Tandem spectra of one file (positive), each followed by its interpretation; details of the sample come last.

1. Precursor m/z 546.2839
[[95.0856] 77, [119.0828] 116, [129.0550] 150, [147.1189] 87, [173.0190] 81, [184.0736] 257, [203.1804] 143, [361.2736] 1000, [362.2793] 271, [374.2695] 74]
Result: [M+H]+ of LPS 20:4, C26H44NO9P. (p = 0.90). Retention 6.6 min.

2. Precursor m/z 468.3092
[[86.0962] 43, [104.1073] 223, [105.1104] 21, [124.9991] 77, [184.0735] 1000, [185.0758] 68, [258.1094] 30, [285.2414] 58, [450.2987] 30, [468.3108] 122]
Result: Main product ions: 184.0735 C5H15NO4P+, 124.9991 C2H6O4P+, 104.1073 C5H14NO+. [M+H]+ of LPC 14:0, C22H46NO7P (rule-based lipid annotation). Branching and the place of the chain on the backbone are not determined. Retention 6.4 min.

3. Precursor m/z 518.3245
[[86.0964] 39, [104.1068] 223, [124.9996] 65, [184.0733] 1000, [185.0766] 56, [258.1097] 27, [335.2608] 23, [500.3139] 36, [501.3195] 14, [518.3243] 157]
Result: Fragment formulas: 184.0733 C5H15NO4P+, 124.9996 C2H6O4P+, 104.1068 C5H14NO+. Level 3: LPC 18:3 | C26H48NO7P | [M+H]+. Double-bond position and branching are not determined. Retention 6.5 min.

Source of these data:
Source given for the study: food metagenome
Mass spectrometer: maXis
Method: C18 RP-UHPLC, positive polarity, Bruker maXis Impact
Treatment: raw
Material: duck (breast) raw
Extract: ethanol
Data set: GFOP - Food - Plate5 meat
Keywords: Global FoodOmics, food, metabolome, meat, raw, microbiome
